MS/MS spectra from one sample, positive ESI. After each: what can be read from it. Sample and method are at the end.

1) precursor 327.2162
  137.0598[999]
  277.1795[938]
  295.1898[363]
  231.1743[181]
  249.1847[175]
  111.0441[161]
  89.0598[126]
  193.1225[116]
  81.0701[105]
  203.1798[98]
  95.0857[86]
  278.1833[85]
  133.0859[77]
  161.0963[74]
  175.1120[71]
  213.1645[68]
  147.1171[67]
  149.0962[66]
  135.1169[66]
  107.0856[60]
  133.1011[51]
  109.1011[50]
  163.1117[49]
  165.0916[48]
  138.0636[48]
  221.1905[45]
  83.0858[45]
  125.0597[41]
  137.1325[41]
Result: Likely formula C18H30O5 ([M+H]+, ion C18H31O5+). Estimated probability 0.96. Elutes at 248 s.
Possible structures for C18H30O5 [M+H]+ (probability): 11-(2-methoxy-3,4-dimethyl-5-oxofuran-2-yl)undecanoic acid, COC1(CCCCCCCCCCC(=O)O)OC(=O)C(C)=C1C: 0.41; COC(=O)CCCCCCCCCCC1(O)OC(=O)C(C)=C1C: 0.11; other: 0.48
Assigned peaks: 81.0701 C6H9+; 83.0858 C6H11+; 95.0857 C7H11+; 107.0856 C8H11+; 109.1011 C8H13+; 111.0441 C6H7O2+; 125.0597 C7H9O2+; 133.1011 C10H13+; 135.1169 C10H15+; 137.0598 C8H9O2+; 137.1325 C10H17+; 147.1171 C11H15+; 149.0962 C10H13O+; 161.0963 C11H13O+; 163.1117 C11H15O+; 165.0916 C10H13O2+; 175.1120 C12H15O+; 193.1225 C12H17O2+; 203.1798 C15H23+; 213.1645 C16H21+; 221.1905 C15H25O+; 231.1743 C16H23O+; 249.1847 C16H25O2+; 277.1795 C17H25O3+; 295.1898 C17H27O4+

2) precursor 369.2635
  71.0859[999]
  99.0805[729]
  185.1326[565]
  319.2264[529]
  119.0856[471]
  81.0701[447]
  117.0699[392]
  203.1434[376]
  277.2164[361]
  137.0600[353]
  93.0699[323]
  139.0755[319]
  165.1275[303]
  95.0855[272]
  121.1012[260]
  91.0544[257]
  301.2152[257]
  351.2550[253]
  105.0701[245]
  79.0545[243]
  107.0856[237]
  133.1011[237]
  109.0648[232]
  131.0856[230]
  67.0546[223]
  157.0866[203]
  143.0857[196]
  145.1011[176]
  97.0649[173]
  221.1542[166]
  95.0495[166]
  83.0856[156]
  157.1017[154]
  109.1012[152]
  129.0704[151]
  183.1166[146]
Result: Composition C21H37O5+; not identified further. Estimated probability 0.98. Elutes at 248 s.
Assigned peaks: 67.0546 C5H7+; 71.0859 C5H11+; 79.0545 C6H7+; 81.0701 C6H9+; 83.0856 C6H11+; 91.0544 C7H7+; 93.0699 C7H9+; 95.0495 C6H7O+; 95.0855 C7H11+; 97.0649 C6H9O+; 99.0805 C6H11O+; 105.0701 C8H9+; 107.0856 C8H11+; 109.0648 C7H9O+; 109.1012 C8H13+; 117.0699 C9H9+; 119.0856 C9H11+; 121.1012 C9H13+; 129.0704 C10H9+; 131.0856 C10H11+; 133.1011 C10H13+; 137.0600 C8H9O2+; 139.0755 C8H11O2+; 143.0857 C11H11+; 145.1011 C11H13+; 157.0866 C8H13O3+; 157.1017 C12H13+; 165.1275 C11H17O+; 183.1166 C14H15+; 185.1326 C14H17+; 221.1542 C14H21O2+; 277.2164 C18H29O2+; 301.2152 C20H29O2+; 319.2264 C20H31O3+; 351.2550 C21H35O4+

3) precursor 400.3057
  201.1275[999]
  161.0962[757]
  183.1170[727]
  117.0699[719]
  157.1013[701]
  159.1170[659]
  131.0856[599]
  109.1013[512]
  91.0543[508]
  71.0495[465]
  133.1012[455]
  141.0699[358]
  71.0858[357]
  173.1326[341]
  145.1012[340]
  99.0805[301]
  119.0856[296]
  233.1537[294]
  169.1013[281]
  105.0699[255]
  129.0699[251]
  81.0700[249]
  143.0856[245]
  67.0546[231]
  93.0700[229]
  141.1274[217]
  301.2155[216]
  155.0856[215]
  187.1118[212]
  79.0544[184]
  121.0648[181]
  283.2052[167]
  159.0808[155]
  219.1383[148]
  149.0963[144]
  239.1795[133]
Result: Likely formula C22H38O5 ([M+NH4]+, ion C22H42NO5+). Estimated probability 0.91. Elutes at 249 s.
Possible structures for C22H38O5 [M+NH4]+ (probability): CCCCCC(=O)CCC1C(O)CC(O)C1CC=CCCCC(=O)OCC (in silico): 0.07; CCCCCC(O)C=CC1C(OC)CC(OC)C1CC=CCCCC(=O)O: 0.03; other: 0.90
Assigned peaks: 67.0546 C5H7+; 71.0495 C4H7O+; 71.0858 C5H11+; 79.0544 C6H7+; 81.0700 C6H9+; 91.0543 C7H7+; 93.0700 C7H9+; 99.0805 C6H11O+; 105.0699 C8H9+; 109.1013 C8H13+; 117.0699 C9H9+; 119.0856 C9H11+; 121.0648 C8H9O+; 129.0699 C10H9+; 131.0856 C10H11+; 133.1012 C10H13+; 141.0699 C11H9+; 141.1274 C9H17O+; 143.0856 C11H11+; 145.1012 C11H13+; 149.0963 C10H13O+; 155.0856 C12H11+; 157.1013 C12H13+; 159.0808 C11H11O+; 159.1170 C12H15+; 161.0962 C11H13O+; 169.1013 C13H13+; 173.1326 C13H17+; 183.1170 C14H15+; 187.1118 C13H15O+; 201.1275 C14H17O+; 219.1383 C14H19O2+; 283.2052 C20H27O+; 301.2155 C20H29O2+

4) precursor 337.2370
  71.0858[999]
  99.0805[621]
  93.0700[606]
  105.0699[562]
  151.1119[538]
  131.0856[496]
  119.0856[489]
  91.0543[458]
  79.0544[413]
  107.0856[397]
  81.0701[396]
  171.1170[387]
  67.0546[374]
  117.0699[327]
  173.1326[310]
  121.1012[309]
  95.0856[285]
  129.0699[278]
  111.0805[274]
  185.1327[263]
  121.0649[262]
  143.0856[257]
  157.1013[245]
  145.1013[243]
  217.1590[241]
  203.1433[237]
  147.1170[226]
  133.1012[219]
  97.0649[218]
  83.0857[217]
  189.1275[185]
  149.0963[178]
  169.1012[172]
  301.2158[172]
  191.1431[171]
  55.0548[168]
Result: Composition C20H33O4+; not identified further. Estimated probability 1.00. Elutes at 250 s.
Assigned peaks: 55.0548 C4H7+; 67.0546 C5H7+; 71.0858 C5H11+; 79.0544 C6H7+; 81.0701 C6H9+; 83.0857 C6H11+; 91.0543 C7H7+; 93.0700 C7H9+; 95.0856 C7H11+; 97.0649 C6H9O+; 99.0805 C6H11O+; 105.0699 C8H9+; 107.0856 C8H11+; 111.0805 C7H11O+; 117.0699 C9H9+; 119.0856 C9H11+; 121.0649 C8H9O+; 121.1012 C9H13+; 129.0699 C10H9+; 131.0856 C10H11+; 133.1012 C10H13+; 143.0856 C11H11+; 145.1013 C11H13+; 147.1170 C11H15+; 149.0963 C10H13O+; 151.1119 C10H15O+; 157.1013 C12H13+; 169.1012 C13H13+; 171.1170 C13H15+; 173.1326 C13H17+; 185.1327 C14H17+; 189.1275 C13H17O+; 191.1431 C13H19O+; 203.1433 C14H19O+; 217.1590 C15H21O+; 301.2158 C20H29O2+

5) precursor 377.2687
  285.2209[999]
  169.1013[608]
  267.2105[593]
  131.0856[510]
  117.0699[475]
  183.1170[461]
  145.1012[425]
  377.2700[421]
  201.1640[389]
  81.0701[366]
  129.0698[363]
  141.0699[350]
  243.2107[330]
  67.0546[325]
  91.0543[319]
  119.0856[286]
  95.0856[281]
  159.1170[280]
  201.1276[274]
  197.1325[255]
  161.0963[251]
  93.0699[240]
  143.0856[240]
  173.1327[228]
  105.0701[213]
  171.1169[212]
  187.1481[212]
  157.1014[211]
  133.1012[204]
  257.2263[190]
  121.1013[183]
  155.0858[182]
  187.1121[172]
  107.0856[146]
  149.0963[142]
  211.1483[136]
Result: Composition C23H37O4+; not identified further. Estimated probability 0.99. Elutes at 250 s.
Assigned peaks: 67.0546 C5H7+; 81.0701 C6H9+; 91.0543 C7H7+; 93.0699 C7H9+; 95.0856 C7H11+; 105.0701 C8H9+; 107.0856 C8H11+; 117.0699 C9H9+; 119.0856 C9H11+; 121.1013 C9H13+; 129.0698 C10H9+; 131.0856 C10H11+; 133.1012 C10H13+; 141.0699 C11H9+; 143.0856 C11H11+; 145.1012 C11H13+; 149.0963 C10H13O+; 155.0858 C12H11+; 157.1014 C12H13+; 159.1170 C12H15+; 161.0963 C11H13O+; 169.1013 C13H13+; 171.1169 C13H15+; 173.1327 C13H17+; 183.1170 C14H15+; 187.1121 C13H15O+; 187.1481 C14H19+; 197.1325 C15H17+; 201.1276 C14H17O+; 201.1640 C15H21+; 243.2107 C18H27+; 257.2263 C19H29+; 267.2105 C20H27+; 285.2209 C20H29O+; 377.2700 C23H37O4+ (precursor)

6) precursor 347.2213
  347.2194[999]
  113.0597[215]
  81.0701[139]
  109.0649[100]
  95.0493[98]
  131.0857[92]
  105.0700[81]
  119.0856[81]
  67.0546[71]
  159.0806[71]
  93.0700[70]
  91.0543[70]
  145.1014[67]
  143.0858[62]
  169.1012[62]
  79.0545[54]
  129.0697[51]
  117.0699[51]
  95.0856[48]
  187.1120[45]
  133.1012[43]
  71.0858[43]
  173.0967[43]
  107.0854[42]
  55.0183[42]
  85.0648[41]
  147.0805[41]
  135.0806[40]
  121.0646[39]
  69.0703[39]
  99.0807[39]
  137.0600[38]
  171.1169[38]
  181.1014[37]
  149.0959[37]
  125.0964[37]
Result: Formula only (level 4): C21H30O4, [M+H]+. Elutes at 251 s.
Assigned peaks: 55.0183 C3H3O+; 67.0546 C5H7+; 69.0703 C5H9+; 71.0858 C5H11+; 79.0545 C6H7+; 81.0701 C6H9+; 85.0648 C5H9O+; 91.0543 C7H7+; 93.0700 C7H9+; 95.0493 C6H7O+; 95.0856 C7H11+; 99.0807 C6H11O+; 105.0700 C8H9+; 107.0854 C8H11+; 109.0649 C7H9O+; 113.0597 C6H9O2+; 117.0699 C9H9+; 119.0856 C9H11+; 121.0646 C8H9O+; 125.0964 C8H13O+; 129.0697 C10H9+; 131.0857 C10H11+; 133.1012 C10H13+; 135.0806 C9H11O+; 137.0600 C8H9O2+; 143.0858 C11H11+; 145.1014 C11H13+; 147.0805 C10H11O+; 149.0959 C10H13O+; 159.0806 C11H11O+; 169.1012 C13H13+; 171.1169 C13H15+; 173.0967 C12H13O+; 181.1014 C14H13+; 187.1120 C13H15O+; 347.2194 C21H31O4+ (precursor)

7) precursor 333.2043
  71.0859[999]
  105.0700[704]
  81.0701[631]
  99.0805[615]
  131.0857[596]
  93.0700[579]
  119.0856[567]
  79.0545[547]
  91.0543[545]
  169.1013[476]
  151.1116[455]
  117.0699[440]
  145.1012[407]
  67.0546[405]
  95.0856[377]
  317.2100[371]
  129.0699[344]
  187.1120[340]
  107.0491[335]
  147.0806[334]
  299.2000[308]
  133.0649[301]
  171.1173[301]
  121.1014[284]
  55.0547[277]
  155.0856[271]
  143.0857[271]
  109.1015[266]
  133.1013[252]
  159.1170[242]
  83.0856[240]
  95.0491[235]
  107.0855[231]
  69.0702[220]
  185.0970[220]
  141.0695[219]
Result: Composition C20H29O4+; not identified further. Estimated probability 0.99. Elutes at 252 s.
Assigned peaks: 55.0547 C4H7+; 67.0546 C5H7+; 69.0702 C5H9+; 71.0859 C5H11+; 79.0545 C6H7+; 81.0701 C6H9+; 83.0856 C6H11+; 91.0543 C7H7+; 93.0700 C7H9+; 95.0491 C6H7O+; 95.0856 C7H11+; 99.0805 C6H11O+; 105.0700 C8H9+; 107.0491 C7H7O+; 107.0855 C8H11+; 109.1015 C8H13+; 117.0699 C9H9+; 119.0856 C9H11+; 121.1014 C9H13+; 129.0699 C10H9+; 131.0857 C10H11+; 133.0649 C9H9O+; 133.1013 C10H13+; 141.0695 C11H9+; 143.0857 C11H11+; 145.1012 C11H13+; 147.0806 C10H11O+; 151.1116 C10H15O+; 155.0856 C12H11+; 159.1170 C12H15+; 169.1013 C13H13+; 171.1173 C13H15+; 185.0970 C13H13O+; 187.1120 C13H15O+

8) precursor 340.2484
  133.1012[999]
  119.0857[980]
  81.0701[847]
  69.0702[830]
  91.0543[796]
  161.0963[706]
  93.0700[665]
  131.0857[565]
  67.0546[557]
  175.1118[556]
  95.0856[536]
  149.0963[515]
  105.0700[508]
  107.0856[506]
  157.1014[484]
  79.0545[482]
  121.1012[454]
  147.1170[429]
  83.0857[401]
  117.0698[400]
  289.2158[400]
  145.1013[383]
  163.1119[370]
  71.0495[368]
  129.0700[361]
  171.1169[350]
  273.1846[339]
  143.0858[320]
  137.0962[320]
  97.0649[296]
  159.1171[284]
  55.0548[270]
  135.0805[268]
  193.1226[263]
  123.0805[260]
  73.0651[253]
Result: Likely formula C19H30O4 ([M+NH4]+, ion C19H34NO4+). Estimated probability 0.97. Elutes at 252 s.
Assigned peaks: 55.0548 C4H7+; 67.0546 C5H7+; 69.0702 C5H9+; 71.0495 C4H7O+; 73.0651 C4H9O+; 79.0545 C6H7+; 81.0701 C6H9+; 83.0857 C6H11+; 91.0543 C7H7+; 93.0700 C7H9+; 95.0856 C7H11+; 97.0649 C6H9O+; 105.0700 C8H9+; 107.0856 C8H11+; 117.0698 C9H9+; 119.0857 C9H11+; 121.1012 C9H13+; 123.0805 C8H11O+; 129.0700 C10H9+; 131.0857 C10H11+; 133.1012 C10H13+; 135.0805 C9H11O+; 137.0962 C9H13O+; 143.0858 C11H11+; 145.1013 C11H13+; 147.1170 C11H15+; 149.0963 C10H13O+; 157.1014 C12H13+; 159.1171 C12H15+; 161.0963 C11H13O+; 163.1119 C11H15O+; 171.1169 C13H15+; 175.1118 C12H15O+; 193.1226 C12H17O2+; 273.1846 C18H25O2+

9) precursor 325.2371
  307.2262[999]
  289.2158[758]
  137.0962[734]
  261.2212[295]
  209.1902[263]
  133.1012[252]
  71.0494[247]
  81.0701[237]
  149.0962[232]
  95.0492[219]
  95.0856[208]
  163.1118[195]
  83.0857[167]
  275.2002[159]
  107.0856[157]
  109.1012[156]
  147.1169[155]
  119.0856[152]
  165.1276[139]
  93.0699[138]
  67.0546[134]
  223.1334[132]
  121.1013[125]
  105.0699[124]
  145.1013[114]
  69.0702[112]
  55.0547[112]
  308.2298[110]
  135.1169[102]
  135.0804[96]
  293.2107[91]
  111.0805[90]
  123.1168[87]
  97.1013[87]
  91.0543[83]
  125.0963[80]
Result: Likely formula C19H32O4 ([M+H]+, ion C19H33O4+). Estimated probability 0.81. Elutes at 253 s.
Assigned peaks: 55.0547 C4H7+; 67.0546 C5H7+; 69.0702 C5H9+; 71.0494 C4H7O+; 81.0701 C6H9+; 83.0857 C6H11+; 91.0543 C7H7+; 93.0699 C7H9+; 95.0492 C6H7O+; 95.0856 C7H11+; 97.1013 C7H13+; 105.0699 C8H9+; 107.0856 C8H11+; 109.1012 C8H13+; 111.0805 C7H11O+; 119.0856 C9H11+; 121.1013 C9H13+; 123.1168 C9H15+; 125.0963 C8H13O+; 133.1012 C10H13+; 135.0804 C9H11O+; 135.1169 C10H15+; 137.0962 C9H13O+; 145.1013 C11H13+; 147.1169 C11H15+; 149.0962 C10H13O+; 163.1118 C11H15O+; 165.1276 C11H17O+; 209.1902 C14H25O+; 223.1334 C13H19O3+; 261.2212 C18H29O+; 275.2002 C18H27O2+; 289.2158 C19H29O2+; 293.2107 C18H29O3+; 307.2262 C19H31O3+

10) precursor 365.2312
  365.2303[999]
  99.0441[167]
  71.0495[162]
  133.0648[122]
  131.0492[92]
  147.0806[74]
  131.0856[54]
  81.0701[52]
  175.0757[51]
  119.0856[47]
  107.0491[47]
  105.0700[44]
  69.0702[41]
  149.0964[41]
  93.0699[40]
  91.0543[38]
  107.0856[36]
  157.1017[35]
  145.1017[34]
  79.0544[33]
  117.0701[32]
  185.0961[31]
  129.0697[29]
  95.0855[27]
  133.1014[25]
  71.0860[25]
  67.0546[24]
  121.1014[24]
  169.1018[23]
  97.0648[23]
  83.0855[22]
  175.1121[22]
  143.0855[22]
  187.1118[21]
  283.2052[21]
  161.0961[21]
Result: Composition C21H33O5+; not identified further. This ion alone may not settle the call. Estimated probability 0.96. Elutes at 253 s.
Assigned peaks: 67.0546 C5H7+; 69.0702 C5H9+; 71.0495 C4H7O+; 71.0860 C5H11+; 79.0544 C6H7+; 81.0701 C6H9+; 83.0855 C6H11+; 91.0543 C7H7+; 93.0699 C7H9+; 95.0855 C7H11+; 97.0648 C6H9O+; 99.0441 C5H7O2+; 105.0700 C8H9+; 107.0491 C7H7O+; 107.0856 C8H11+; 117.0701 C9H9+; 119.0856 C9H11+; 121.1014 C9H13+; 129.0697 C10H9+; 131.0492 C9H7O+; 131.0856 C10H11+; 133.0648 C9H9O+; 133.1014 C10H13+; 143.0855 C11H11+; 145.1017 C11H13+; 147.0806 C10H11O+; 149.0964 C10H13O+; 157.1017 C12H13+; 161.0961 C11H13O+; 169.1018 C13H13+; 175.0757 C11H11O2+; 175.1121 C12H15O+; 185.0961 C13H13O+; 187.1118 C13H15O+; 283.2052 C20H27O+; 365.2303 C21H33O5+ (precursor)

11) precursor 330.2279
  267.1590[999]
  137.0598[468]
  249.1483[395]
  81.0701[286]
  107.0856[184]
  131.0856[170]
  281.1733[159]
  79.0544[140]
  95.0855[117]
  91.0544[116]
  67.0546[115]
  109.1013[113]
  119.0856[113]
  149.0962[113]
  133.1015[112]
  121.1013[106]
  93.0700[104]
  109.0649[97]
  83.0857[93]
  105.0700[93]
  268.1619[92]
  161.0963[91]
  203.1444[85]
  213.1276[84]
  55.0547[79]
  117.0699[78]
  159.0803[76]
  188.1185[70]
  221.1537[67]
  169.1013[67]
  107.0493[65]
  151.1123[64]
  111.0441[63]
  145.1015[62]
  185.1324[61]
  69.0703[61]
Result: Likely formula C17H28O5 ([M+NH4]+, ion C17H32NO5+). Estimated probability 0.91. Elutes at 255 s.
Assigned peaks: 55.0547 C4H7+; 67.0546 C5H7+; 69.0703 C5H9+; 79.0544 C6H7+; 81.0701 C6H9+; 83.0857 C6H11+; 91.0544 C7H7+; 93.0700 C7H9+; 95.0855 C7H11+; 105.0700 C8H9+; 107.0493 C7H7O+; 107.0856 C8H11+; 109.0649 C7H9O+; 109.1013 C8H13+; 111.0441 C6H7O2+; 117.0699 C9H9+; 119.0856 C9H11+; 121.1013 C9H13+; 131.0856 C10H11+; 133.1015 C10H13+; 137.0598 C8H9O2+; 145.1015 C11H13+; 149.0962 C10H13O+; 151.1123 C10H15O+; 159.0803 C11H11O+; 161.0963 C11H13O+; 169.1013 C13H13+; 185.1324 C14H17+; 213.1276 C15H17O+; 221.1537 C14H21O2+; 249.1483 C15H21O3+; 267.1590 C15H23O4+; 281.1733 C16H25O4+

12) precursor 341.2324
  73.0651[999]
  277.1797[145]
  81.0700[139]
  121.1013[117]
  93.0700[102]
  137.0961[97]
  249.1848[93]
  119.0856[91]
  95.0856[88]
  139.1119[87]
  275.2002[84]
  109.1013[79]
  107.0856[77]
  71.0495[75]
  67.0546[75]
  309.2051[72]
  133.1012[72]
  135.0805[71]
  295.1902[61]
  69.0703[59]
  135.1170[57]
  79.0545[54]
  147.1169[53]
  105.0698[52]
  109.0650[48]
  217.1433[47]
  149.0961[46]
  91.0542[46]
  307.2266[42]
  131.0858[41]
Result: Composition C19H33O5+; not identified further. This ion alone may not settle the call. Estimated probability 0.96. Elutes at 258 s.
Assigned peaks: 67.0546 C5H7+; 69.0703 C5H9+; 71.0495 C4H7O+; 73.0651 C4H9O+; 79.0545 C6H7+; 81.0700 C6H9+; 91.0542 C7H7+; 93.0700 C7H9+; 95.0856 C7H11+; 105.0698 C8H9+; 107.0856 C8H11+; 109.0650 C7H9O+; 109.1013 C8H13+; 119.0856 C9H11+; 121.1013 C9H13+; 131.0858 C10H11+; 133.1012 C10H13+; 135.0805 C9H11O+; 135.1170 C10H15+; 137.0961 C9H13O+; 139.1119 C9H15O+; 147.1169 C11H15+; 149.0961 C10H13O+; 217.1433 C11H21O4+; 249.1848 C16H25O2+; 275.2002 C18H27O2+; 277.1797 C17H25O3+; 295.1902 C17H27O4+; 309.2051 C18H29O4+

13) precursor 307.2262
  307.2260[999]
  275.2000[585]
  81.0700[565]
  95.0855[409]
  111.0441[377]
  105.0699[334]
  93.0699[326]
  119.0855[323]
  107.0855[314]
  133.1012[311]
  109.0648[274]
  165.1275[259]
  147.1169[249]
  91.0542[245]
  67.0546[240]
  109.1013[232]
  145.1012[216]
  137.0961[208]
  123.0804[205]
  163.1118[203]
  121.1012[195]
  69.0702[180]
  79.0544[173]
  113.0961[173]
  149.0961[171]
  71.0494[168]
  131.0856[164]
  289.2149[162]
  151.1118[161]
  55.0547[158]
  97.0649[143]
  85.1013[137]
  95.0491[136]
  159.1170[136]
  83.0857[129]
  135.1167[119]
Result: Composition C19H31O3+; not identified further. Estimated probability 1.00. Elutes at 258 s.
Assigned peaks: 55.0547 C4H7+; 67.0546 C5H7+; 69.0702 C5H9+; 71.0494 C4H7O+; 79.0544 C6H7+; 81.0700 C6H9+; 83.0857 C6H11+; 85.1013 C6H13+; 91.0542 C7H7+; 93.0699 C7H9+; 95.0491 C6H7O+; 95.0855 C7H11+; 97.0649 C6H9O+; 105.0699 C8H9+; 107.0855 C8H11+; 109.0648 C7H9O+; 109.1013 C8H13+; 111.0441 C6H7O2+; 113.0961 C7H13O+; 119.0855 C9H11+; 121.1012 C9H13+; 123.0804 C8H11O+; 131.0856 C10H11+; 133.1012 C10H13+; 135.1167 C10H15+; 137.0961 C9H13O+; 145.1012 C11H13+; 147.1169 C11H15+; 149.0961 C10H13O+; 151.1118 C10H15O+; 159.1170 C12H15+; 163.1118 C11H15O+; 165.1275 C11H17O+; 275.2000 C18H27O2+; 289.2149 C19H29O2+; 307.2260 C19H31O3+ (precursor)

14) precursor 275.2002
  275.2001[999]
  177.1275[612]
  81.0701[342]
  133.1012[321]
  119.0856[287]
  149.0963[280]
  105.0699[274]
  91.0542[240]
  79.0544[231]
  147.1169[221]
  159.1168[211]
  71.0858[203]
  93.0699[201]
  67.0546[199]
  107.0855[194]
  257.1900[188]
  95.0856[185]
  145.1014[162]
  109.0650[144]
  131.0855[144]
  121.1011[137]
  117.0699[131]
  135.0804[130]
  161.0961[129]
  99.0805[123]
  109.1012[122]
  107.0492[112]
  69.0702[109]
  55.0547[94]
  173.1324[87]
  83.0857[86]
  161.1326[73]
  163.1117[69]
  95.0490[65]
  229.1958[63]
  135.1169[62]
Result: Composition C18H27O2+; not identified further. Class: Fatty Acyls. Estimated probability 1.00. Elutes at 258 s.
Assigned peaks: 55.0547 C4H7+; 67.0546 C5H7+; 69.0702 C5H9+; 71.0858 C5H11+; 79.0544 C6H7+; 81.0701 C6H9+; 83.0857 C6H11+; 91.0542 C7H7+; 93.0699 C7H9+; 95.0490 C6H7O+; 95.0856 C7H11+; 99.0805 C6H11O+; 105.0699 C8H9+; 107.0492 C7H7O+; 107.0855 C8H11+; 109.0650 C7H9O+; 109.1012 C8H13+; 117.0699 C9H9+; 119.0856 C9H11+; 121.1011 C9H13+; 131.0855 C10H11+; 133.1012 C10H13+; 135.0804 C9H11O+; 135.1169 C10H15+; 145.1014 C11H13+; 147.1169 C11H15+; 149.0963 C10H13O+; 159.1168 C12H15+; 161.0961 C11H13O+; 161.1326 C12H17+; 163.1117 C11H15O+; 173.1324 C13H17+; 177.1275 C12H17O+; 229.1958 C17H25+; 257.1900 C18H25O+; 275.2001 C18H27O2+ (precursor)

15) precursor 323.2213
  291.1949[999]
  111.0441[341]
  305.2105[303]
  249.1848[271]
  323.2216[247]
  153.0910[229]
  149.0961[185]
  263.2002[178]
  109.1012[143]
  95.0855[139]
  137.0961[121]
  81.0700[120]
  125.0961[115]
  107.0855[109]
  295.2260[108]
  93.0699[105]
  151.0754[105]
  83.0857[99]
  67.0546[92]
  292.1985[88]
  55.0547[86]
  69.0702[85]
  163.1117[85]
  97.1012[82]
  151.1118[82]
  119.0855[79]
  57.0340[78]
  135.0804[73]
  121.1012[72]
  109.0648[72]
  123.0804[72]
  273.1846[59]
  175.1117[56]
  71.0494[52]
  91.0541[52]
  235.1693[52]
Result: Composition C19H31O4+; not identified further. Estimated probability 0.99. Elutes at 260 s.
Assigned peaks: 55.0547 C4H7+; 57.0340 C3H5O+; 67.0546 C5H7+; 69.0702 C5H9+; 71.0494 C4H7O+; 81.0700 C6H9+; 83.0857 C6H11+; 91.0541 C7H7+; 93.0699 C7H9+; 95.0855 C7H11+; 97.1012 C7H13+; 107.0855 C8H11+; 109.0648 C7H9O+; 109.1012 C8H13+; 111.0441 C6H7O2+; 119.0855 C9H11+; 121.1012 C9H13+; 123.0804 C8H11O+; 125.0961 C8H13O+; 135.0804 C9H11O+; 137.0961 C9H13O+; 149.0961 C10H13O+; 151.0754 C9H11O2+; 151.1118 C10H15O+; 153.0910 C9H13O2+; 163.1117 C11H15O+; 175.1117 C12H15O+; 235.1693 C15H23O2+; 249.1848 C16H25O2+; 263.2002 C17H27O2+; 273.1846 C18H25O2+; 291.1949 C18H27O3+; 295.2260 C18H31O3+; 305.2105 C19H29O3+; 323.2216 C19H31O4+ (precursor)

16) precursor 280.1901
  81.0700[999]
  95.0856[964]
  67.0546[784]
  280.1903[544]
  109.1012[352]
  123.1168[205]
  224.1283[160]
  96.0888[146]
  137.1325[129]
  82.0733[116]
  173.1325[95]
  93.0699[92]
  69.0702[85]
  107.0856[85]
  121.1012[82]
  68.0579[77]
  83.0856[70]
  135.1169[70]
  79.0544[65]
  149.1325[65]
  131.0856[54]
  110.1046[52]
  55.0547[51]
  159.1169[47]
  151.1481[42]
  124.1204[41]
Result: Composition C16H26NO3+; not identified further. Estimated probability 0.99. Elutes at 261 s.
Assigned peaks: 55.0547 C4H7+; 67.0546 C5H7+; 69.0702 C5H9+; 79.0544 C6H7+; 81.0700 C6H9+; 83.0856 C6H11+; 93.0699 C7H9+; 95.0856 C7H11+; 107.0856 C8H11+; 109.1012 C8H13+; 121.1012 C9H13+; 123.1168 C9H15+; 131.0856 C10H11+; 135.1169 C10H15+; 137.1325 C10H17+; 149.1325 C11H17+; 151.1481 C11H19+; 159.1169 C12H15+; 173.1325 C13H17+; 224.1283 C12H18NO3+; 280.1903 C16H26NO3+ (precursor)

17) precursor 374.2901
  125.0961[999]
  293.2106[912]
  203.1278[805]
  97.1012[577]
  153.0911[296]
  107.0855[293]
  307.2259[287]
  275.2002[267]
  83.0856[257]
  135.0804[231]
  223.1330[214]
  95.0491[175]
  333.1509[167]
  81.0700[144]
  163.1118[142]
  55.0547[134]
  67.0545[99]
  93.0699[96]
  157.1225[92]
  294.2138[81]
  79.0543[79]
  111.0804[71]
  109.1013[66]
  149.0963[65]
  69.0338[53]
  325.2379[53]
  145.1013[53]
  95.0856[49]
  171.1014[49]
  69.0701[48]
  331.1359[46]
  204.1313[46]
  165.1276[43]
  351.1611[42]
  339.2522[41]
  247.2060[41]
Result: Likely formula C20H36O5 ([M+NH4]+, ion C20H40NO5+). Estimated probability 0.99. Elutes at 261 s.
Assigned peaks: 55.0547 C4H7+; 67.0545 C5H7+; 69.0338 C4H5O+; 69.0701 C5H9+; 79.0543 C6H7+; 81.0700 C6H9+; 83.0856 C6H11+; 93.0699 C7H9+; 95.0491 C6H7O+; 95.0856 C7H11+; 97.1012 C7H13+; 107.0855 C8H11+; 109.1013 C8H13+; 111.0804 C7H11O+; 125.0961 C8H13O+; 135.0804 C9H11O+; 145.1013 C11H13+; 149.0963 C10H13O+; 153.0911 C9H13O2+; 157.1225 C9H17O2+; 163.1118 C11H15O+; 165.1276 C11H17O+; 171.1014 C9H15O3+; 203.1278 C10H19O4+; 247.2060 C17H27O+; 275.2002 C18H27O2+; 293.2106 C18H29O3+; 307.2259 C19H31O3+; 325.2379 C19H33O4+; 339.2522 C20H35O4+

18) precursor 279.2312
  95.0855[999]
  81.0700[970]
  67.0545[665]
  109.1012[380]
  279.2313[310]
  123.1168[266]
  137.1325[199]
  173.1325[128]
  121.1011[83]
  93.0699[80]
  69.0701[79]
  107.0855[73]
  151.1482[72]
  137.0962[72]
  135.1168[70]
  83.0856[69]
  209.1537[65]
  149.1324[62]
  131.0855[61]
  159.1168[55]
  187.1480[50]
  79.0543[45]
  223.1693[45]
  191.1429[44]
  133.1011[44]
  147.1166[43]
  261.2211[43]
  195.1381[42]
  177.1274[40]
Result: Composition C18H31O2+; not identified further. Class: Fatty Acyls. Estimated probability 1.00. Elutes at 262 s.
Assigned peaks: 67.0545 C5H7+; 69.0701 C5H9+; 79.0543 C6H7+; 81.0700 C6H9+; 83.0856 C6H11+; 93.0699 C7H9+; 95.0855 C7H11+; 107.0855 C8H11+; 109.1012 C8H13+; 121.1011 C9H13+; 123.1168 C9H15+; 131.0855 C10H11+; 133.1011 C10H13+; 135.1168 C10H15+; 137.0962 C9H13O+; 137.1325 C10H17+; 147.1166 C11H15+; 149.1324 C11H17+; 151.1482 C11H19+; 177.1274 C12H17O+; 191.1429 C13H19O+; 195.1381 C12H19O2+; 209.1537 C13H21O2+; 223.1693 C14H23O2+; 261.2211 C18H29O+; 279.2313 C18H31O2+ (precursor)

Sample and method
Source given for the study: environmental samples
MS platform: Q Exactive
Preparation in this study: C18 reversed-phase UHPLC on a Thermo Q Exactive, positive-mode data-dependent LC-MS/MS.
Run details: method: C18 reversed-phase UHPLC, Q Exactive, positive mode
Study: EMP 500 Metabolomics
Tags: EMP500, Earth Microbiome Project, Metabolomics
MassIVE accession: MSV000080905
